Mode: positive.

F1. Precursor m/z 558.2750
    55.055, 128 C4H7+
    71.050, 36
    83.086, 740 C6H11+
    85.029, 472 C4H5O2+
    89.060, 850 C4H9O2+
    97.029, 88 C5H5O2+
    127.039, 193 C6H7O3+
    135.065, 999 C5H11O4+
    145.049, 496 C6H9O4+
    163.060, 115 C6H11O5+
    217.143, 104 C11H21O4+
    337.793, 55
-> Ion C23H44NO14+, likely [M+NH4]+ of C23H40O14; structure open. Likely class: Fatty Acyls. Elutes at 284 s.

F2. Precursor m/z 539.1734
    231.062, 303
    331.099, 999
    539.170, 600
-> Unknown. Elutes at 287 s.

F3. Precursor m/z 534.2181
    57.034, 48 C3H5O+
    57.071, 101 C4H9+
    71.050, 471 C4H7O+
    83.050, 83 C5H7O+
    85.029, 879 C4H5O2+
    85.065, 30
    105.034, 999 C7H5O+
    111.045, 93 C6H7O2+
    123.044, 401 C7H7O2+
    129.055, 732 C6H9O3+
    145.051, 36
    147.065, 201 C6H11O4+
    164.092, 113 C6H14NO4+
    191.070, 649 C11H11O3+
    199.097, 74 C10H15O4+
    209.081, 709 C11H13O4+
    217.107, 219 C10H17O5+
    326.143, 33
-> Ion C23H36NO13+, likely [M+NH4]+ of C23H32O13; structure open. Elutes at 287 s.

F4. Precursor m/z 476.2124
    57.034, 79 C3H5O+
    61.029, 61 C2H5O2+
    69.034, 214 C4H5O+
    73.029, 386 C3H5O2+
    85.029, 446 C4H5O2+
    87.044, 306 C4H7O2+
    91.039, 37
    97.029, 537 C5H5O2+
    115.039, 999 C5H7O3+
    127.039, 181 C6H7O3+
    133.049, 902 C5H9O4+
    137.060, 135
    144.066, 51
    145.049, 299 C6H9O4+
    150.076, 134 C5H12NO4+
    162.076, 40
    163.060, 62 C6H11O5+
    165.091, 752 C10H13O2+
    180.086, 49 C6H14NO5+
    189.091, 68 C12H13O2+
    201.091, 35
    241.070, 77
    259.081, 37 C11H15O7+
    261.113, 33
-> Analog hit: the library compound | CC(C)=CCc1cc(OC2OC(COC3OCC(O)(CO)C3O)C(O)C(O)C2O)ccc1O | [M+NH4]+ | delta -14.0157 | -CH2. Ion C21H34NO11+, neutral C21H30O11. Reads as one CH2 fewer (demethylated form or lower homolog). The link is tentative. Elutes at 290 s.

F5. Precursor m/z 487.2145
    55.068, 8
    69.023, 9
    145.049, 14 C6H9O4+
    163.038, 24 C9H7O3+
    165.820, 11
    325.198, 23 C16H30NaO5+ (loss of C5H6O6)
    333.079, 128 C11H18NaO10+ (loss of C10H18O)
    335.094, 114 C11H20NaO10+ (loss of C10H16O)
    487.214, 999 C21H36NaO11+ precursor
-> Ion C21H36NaO11+, likely [M+Na]+ of C21H36O11; structure open. Likely class: Fatty Acyls. Elutes at 290 s.
Chance of each structure for C21H36O11 [M+Na]+: C=CC(C)(CCC=C(C)CO)OC1OC(COC2OCC(O)C(O)C2O)C(O)C(O)C1O (8%); C=CC(C)(CCC=C(C)CO)OC1OC(COC2OCC(O)(CO)C2O)C(O)C(O)C1O (5%); other (87%)

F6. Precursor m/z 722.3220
    123.117, 118 C9H15+
    149.060, 93 C9H9O2+
    151.112, 57 C10H15O+
    159.044, 38
    167.070, 49 C9H11O3+
    169.122, 251 C10H17O2+
    175.038, 51 C10H7O3+
    177.054, 999 C10H9O3+
    187.133, 183 C10H19O3+
    195.065, 156 C10H11O4+
    299.163, 40
    321.096, 36
    327.158, 218 C20H23O4+
    345.169, 741 C20H25O5+
    363.180, 178 C20H27O6+
-> Ion C32H52NO17+, likely [M+NH4]+ of C32H48O17; structure open. Likely class: Prenol lipids. Elutes at 290 s.

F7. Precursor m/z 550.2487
    69.070, 522 C5H9+
    85.029, 178 C4H5O2+
    87.081, 999 C5H11O+
    97.029, 42 C5H5O2+
    127.039, 78 C6H7O3+
    145.049, 157 C6H9O4+
    163.060, 46 C6H11O5+
    191.106, 35
    209.117, 251 C12H17O3+
-> Ion C24H40NO13+, likely [M+NH4]+ of C24H36O13; structure open. Elutes at 290 s.

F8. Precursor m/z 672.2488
    55.918, 42
    55.939, 45
    85.029, 303 C4H5O2+
    94.961, 48
    97.029, 58 C5H5O2+
    127.039, 147 C6H7O3+
    145.049, 198 C6H9O4+
    207.064, 80 C11H11O4+
    304.208, 54
    313.106, 416
    331.117, 999 C18H19O6+
    337.742, 78
    376.027, 69
    490.102, 56
    517.281, 67
-> Ion C30H42NO16+, likely [M+NH4]+ of C30H38O16; structure open. Elutes at 291 s.

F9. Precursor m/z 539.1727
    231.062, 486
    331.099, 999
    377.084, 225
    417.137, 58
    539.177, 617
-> No annotation. Elutes at 292 s.

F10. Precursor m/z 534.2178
    69.034, 62 C4H5O+
    71.050, 330 C4H7O+
    83.050, 66 C5H7O+
    85.029, 546 C4H5O2+
    87.045, 32
    105.034, 999 C7H5O+
    111.044, 72 C6H7O2+
    123.044, 548 C7H7O2+
    129.055, 439 C6H9O3+
    147.065, 151 C6H11O4+
    163.039, 94 C9H7O3+
    164.091, 59 C6H14NO4+
    191.070, 259 C11H11O3+
    209.080, 801 C11H13O4+
-> Ion C23H36NO13+, likely [M+NH4]+ of C23H32O13; structure open. Elutes at 292 s.

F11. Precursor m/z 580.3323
    85.029, 120 C4H5O2+
    95.086, 64 C7H11+
    109.101, 44 C8H13+
    119.086, 43 C9H11+
    127.039, 61 C6H7O3+
    133.101, 37
    145.049, 178 C6H9O4+
    147.117, 233 C11H15+
    163.060, 98 C6H11O5+
    203.179, 999 C15H23+
    221.190, 56 C15H25O+
    325.113, 36
    377.085, 78
    539.116, 80
-> Ion C27H50NO12+, likely [M+NH4]+ of C27H46O12; structure open. Elutes at 293 s.

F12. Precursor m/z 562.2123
    79.055, 42 C6H7+
    81.070, 999 C6H9+
    85.029, 117 C4H5O2+
    97.029, 30
    99.044, 153 C5H7O2+
    127.039, 49 C6H7O3+
    145.049, 98 C6H9O4+
    203.106, 76 C13H15O2+
-> Ion formula probably C24H36NO14+. Elutes at 294 s.

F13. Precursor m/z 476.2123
    57.034, 161 C3H5O+
    61.029, 78 C2H5O2+
    69.034, 110 C4H5O+
    73.029, 591 C3H5O2+
    85.029, 303 C4H5O2+
    87.045, 31
    97.029, 412 C5H5O2+
    115.039, 587 C5H7O3+
    127.039, 172 C6H7O3+
    133.049, 159 C5H9O4+
    133.065, 90 C9H9O+
    137.060, 80 C8H9O2+
    144.065, 60
    145.049, 208 C6H9O4+
    150.076, 45 C5H12NO4+
    162.076, 53 C6H12NO4+
    163.060, 31
    165.091, 999 C10H13O2+
    177.091, 31
    180.086, 53 C6H14NO5+
    223.059, 38
    241.070, 32
-> Ion C21H34NO11+, likely [M+NH4]+ of C21H30O11; structure open. Likely class: Organooxygen compounds. Elutes at 294 s.
Chance of each structure for C21H30O11 [M+NH4]+: Gein, C=CCc1ccc(OC2OC(COC3OCC(O)C(O)C3O)C(O)C(O)C2O)c(OC)c1 (44%); other (56%)

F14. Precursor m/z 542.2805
    55.055, 67 C4H7+
    83.086, 564 C6H11+
    85.029, 118 C4H5O2+
    101.060, 59 C5H9O2+
    101.096, 999 C6H13O+
    127.039, 53 C6H7O3+
    145.049, 106 C6H9O4+
    183.138, 33
    201.148, 155 C11H21O3+
-> Ion C23H44NO13+, likely [M+NH4]+ of C23H40O13; structure open. Likely class: Fatty Acyls. Elutes at 294 s.

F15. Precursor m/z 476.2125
    57.034, 138 C3H5O+
    61.029, 72 C2H5O2+
    69.034, 130 C4H5O+
    73.029, 425 C3H5O2+
    83.050, 41
    85.029, 305 C4H5O2+
    87.045, 243 C4H7O2+
    97.029, 490 C5H5O2+
    115.039, 789 C5H7O3+
    127.039, 136 C6H7O3+
    133.049, 543 C5H9O4+
    133.064, 97
    137.060, 94
    144.065, 48
    145.050, 203 C6H9O4+
    150.076, 84 C5H12NO4+
    162.076, 52
    163.060, 41 C6H11O5+
    165.091, 999 C10H13O2+
    177.090, 60 C11H13O2+
    180.086, 35 C6H14NO5+
    189.091, 38 C12H13O2+
    207.101, 55 C12H15O3+
    241.070, 41 C11H13O6+
-> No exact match. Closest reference: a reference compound, CC(C)=CCc1cc(OC2OC(COC3OCC(O)(CO)C3O)C(O)C(O)C2O)ccc1O ([M+NH4]+ 490.2283), shifted by -14.0157 (-CH2). Likely C21H30O11, observed as [M+NH4]+. The scaffold is a hypothesis. Elutes at 295 s.

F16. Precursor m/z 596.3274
    69.071, 142 C5H9+
    81.070, 192 C6H9+
    85.029, 393 C4H5O2+
    93.070, 122 C7H9+
    95.086, 202 C7H11+
    97.029, 103 C5H5O2+
    97.065, 153 C6H9O+
    105.070, 141 C8H9+
    107.086, 240 C8H11+
    109.101, 117 C8H13+
    119.086, 183 C9H11+
    121.101, 170 C9H13+
    127.039, 190 C6H7O3+
    133.101, 156 C10H13+
    135.117, 174 C10H15+
    145.049, 525 C6H9O4+
    145.101, 93 C11H13+
    147.117, 279 C11H15+
    149.132, 182 C11H17+
    159.117, 505 C12H15+
    161.132, 180 C12H17+
    163.060, 237 C6H11O5+
    163.112, 76 C11H15O+
    177.127, 334 C12H17O+
    201.163, 186 C15H21+
    203.179, 999 C15H23+
    219.174, 220 C15H23O+
    325.112, 124 C12H21O10+
-> Ion C27H50NO13+, likely [M+NH4]+ of C27H46O13; structure open. Elutes at 296 s.

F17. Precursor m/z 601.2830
    185.042, 41 C6H10NaO5+
    201.036, 114 C6H10NaO6+
    319.099, 70 C11H20NaO9+
    347.094, 119 C12H20NaO10+
    363.089, 999 C12H20NaO11+
    365.105, 465 C12H22NaO11+
    501.228, 237
    583.270, 218
    584.281, 51
    601.285, 307 C27H46NaO13+ precursor
-> Ion C27H46NaO13+, likely [M+Na]+ of C27H46O13; structure open. Likely class: Prenol lipids. Elutes at 296 s.

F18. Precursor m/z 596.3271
    69.071, 165 C5H9+
    81.070, 193 C6H9+
    85.029, 373 C4H5O2+
    93.070, 114 C7H9+
    95.086, 204 C7H11+
    97.029, 79 C5H5O2+
    97.065, 122 C6H9O+
    105.070, 183 C8H9+
    107.086, 215 C8H11+
    109.101, 115 C8H13+
    119.086, 213 C9H11+
    121.101, 204 C9H13+
    127.039, 185 C6H7O3+
    133.101, 181 C10H13+
    135.117, 195 C10H15+
    145.049, 502 C6H9O4+
    145.101, 96 C11H13+
    147.117, 294 C11H15+
    149.132, 184 C11H17+
    159.117, 501 C12H15+
    161.132, 176 C12H17+
    163.060, 256 C6H11O5+
    163.112, 83 C11H15O+
    177.127, 279 C12H17O+
    201.163, 196 C15H21+
    203.179, 999 C15H23+
    219.174, 187 C15H23O+
    325.112, 129
-> Ion C27H50NO13+, likely [M+NH4]+ of C27H46O13; structure open. Elutes at 296 s.

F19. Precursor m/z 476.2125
    57.034, 134 C3H5O+
    61.029, 62 C2H5O2+
    69.034, 136 C4H5O+
    73.029, 605 C3H5O2+
    75.013, 44
    83.050, 44 C5H7O+
    85.029, 379 C4H5O2+
    87.045, 50 C4H7O2+
    97.029, 498 C5H5O2+
    115.039, 853 C5H7O3+
    127.039, 147 C6H7O3+
    133.049, 308 C5H9O4+
    133.065, 111 C9H9O+
    137.060, 91 C8H9O2+
    144.066, 73
    145.040, 41
    145.049, 235 C6H9O4+
    165.091, 999 C10H13O2+
    177.091, 39
    193.050, 53 C10H9O4+
    223.059, 47
    241.068, 54
    259.082, 51 C11H15O7+
-> Ion C21H34NO11+, likely [M+NH4]+ of C21H30O11; structure open. Likely class: Organooxygen compounds. Elutes at 297 s.
Chance of each structure for C21H30O11 [M+NH4]+: Gein, C=CCc1ccc(OC2OC(COC3OCC(O)C(O)C3O)C(O)C(O)C2O)c(OC)c1 (44%); other (56%)

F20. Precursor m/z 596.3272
    81.070, 45 C6H9+
    85.029, 169 C4H5O2+
    93.070, 57 C7H9+
    95.086, 122 C7H11+
    97.029, 42 C5H5O2+
    105.070, 78 C8H9+
    107.086, 81 C8H11+
    109.101, 76 C8H13+
    119.086, 135 C9H11+
    121.101, 113 C9H13+
    123.117, 62 C9H15+
    127.039, 80 C6H7O3+
    133.101, 122 C10H13+
    135.117, 71 C10H15+
    145.049, 195 C6H9O4+
    145.101, 56 C11H13+
    147.117, 412 C11H15+
    149.096, 51 C10H13O+
    149.132, 69 C11H17+
    159.117, 212 C12H15+
    161.132, 107 C12H17+
    163.060, 77 C6H11O5+
    163.112, 84 C11H15O+
    177.127, 98 C12H17O+
    201.163, 157 C15H21+
    203.179, 999 C15H23+
    219.174, 161 C15H23O+
    237.184, 49 C15H25O2+
-> Ion C27H50NO13+, likely [M+NH4]+ of C27H46O13; structure open. Elutes at 298 s.

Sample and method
Source: Gardenia jasminoides
Instrument: Orbitrap Fusion
Material: flower
Setting: botanical garden, adult live plants
Project: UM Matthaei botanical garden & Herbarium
